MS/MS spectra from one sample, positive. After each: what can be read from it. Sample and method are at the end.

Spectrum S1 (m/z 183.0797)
[95.0727,2%] / [97.9697,2%] / [105.0328,60%] C7H5O+ benzoyl / [106.0373,5%] / [127.0202,3%] / [140.0508,2%] / [142.9595,2%] / [159.9712,4%] / [165.0754,3%] / [179.9871,2%] / [181.1144,2%] / [183.0798,100%] C13H11O+ precursor
Call: Best structure, with high confidence: Benzophenone, O=C(c1ccccc1)c1ccccc1 (C13H10O, [M+H]+). Retention 5.2 min.
Possible structures for C13H10O [M+H]+ (probability): Benzophenone, O=C(c1ccccc1)c1ccccc1, p=0.90; not listed, p=0.10

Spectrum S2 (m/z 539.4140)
[89.0595,62%] C4H9O2+ / [117.0895,11%] C6H13O2+ / [133.0858,41%] C6H13O3+ / [169.1933,19%] / [177.1106,35%] C8H17O4+ / [221.1416,16%] / [257.2485,13%] C16H33O2+ / [258.2496,17%] / [265.1664,10%] C12H25O6+ / [301.2739,18%] C18H37O3+ / [327.2011,14%] C14H31O8+ / [353.2239,10%] / [371.2321,33%] / [372.2284,8%] / [451.3722,14%] / [452.3687,9%] / [495.3861,9%] C26H55O8+ (C2H4O lost) / [539.4124,100%] C28H59O9+ precursor
Call: Likely formula C28H58O9 ([M+H]+, ion C28H59O9+). Likely class: Organooxygen compounds. Retention 6.9 min.
Possible structures for C28H58O9 [M+H]+ (probability): Octaethylene glycol monododecyl ether, CCCCCCCCCCCCOCCOCCOCCOCCOCCOCCOCCOCCO, p=0.50; not listed, p=0.50

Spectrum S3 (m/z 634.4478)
[89.0592,25%] / [108.0916,27%] / [121.0669,29%] / [133.0826,44%] / [168.1082,26%] / [184.0719,26%] C5H15NO4P+ / [185.0387,29%] / [245.1899,23%] C17H25O+ / [275.2413,22%] / [353.2574,24%] / [410.1200,25%] / [423.3617,24%] / [563.3181,31%] / [594.3655,23%] / [596.8593,25%] / [599.3193,25%] / [617.4116,41%] C33H62O8P+ (NH3 lost) / [634.4451,100%] C33H65NO8P+ precursor
Call: Lipid: PC 25:1 (C33H64NO8P, [M+H]+). Retention 6.6 min.

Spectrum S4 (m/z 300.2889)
[86.0644,8%] / [95.0863,10%] C7H11+ / [96.0912,8%] / [113.0561,8%] / [121.0990,14%] / [135.1147,9%] / [136.1171,9%] / [189.9548,8%] / [198.2242,9%] / [211.2010,11%] / [241.1076,8%] / [252.2674,15%] C17H34N+ (CH4O2 lost) / [259.1131,11%] / [282.0508,9%] / [282.2787,100%] C18H36NO+ (H2O lost) / [283.2791,42%] / [285.2112,8%] / [300.2904,28%] C18H38NO2+ precursor
Call: The ion is C18H38NO2+. Retention 5.6 min.

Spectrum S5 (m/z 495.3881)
[89.0575,50%] / [97.0994,19%] / [99.1157,25%] C7H15+ / [133.0855,100%] C6H13O3+ / [169.1942,18%] C12H25+ / [177.1104,93%] C8H17O4+ / [195.1227,19%] C8H19O5+ / [213.2168,16%] / [221.1373,23%] C10H21O5+ / [239.1465,21%] C10H23O6+ / [241.2128,18%] / [257.2461,51%] C16H33O2+ / [284.1761,23%] / [301.2758,21%] C18H37O3+ (C8H18O5 lost) / [327.1992,28%] C14H31O8+ (C12H24 lost) / [479.3536,18%] C25H51O8+ (CH4 lost) / [493.3163,18%] / [495.3918,90%] C26H55O8+ precursor
Call: Likely formula C26H54O8 ([M+H]+, ion C26H55O8+). Retention 6.9 min.
Possible structures for C26H54O8 [M+H]+ (probability): Dodecylheptaglycol, CCCCCCCCCCCCOCCOCCOCCOCCOCCOCCOCCO, p=0.48; not listed, p=0.52

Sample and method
Organism: Homo sapiens
Instrument: maXis
Sample metadata: material: skin swab, Foot; method: C18 positive ESI, maXis Q-TOF; clinical group: healthy; time: week 0; treatment: personal products before study
Project: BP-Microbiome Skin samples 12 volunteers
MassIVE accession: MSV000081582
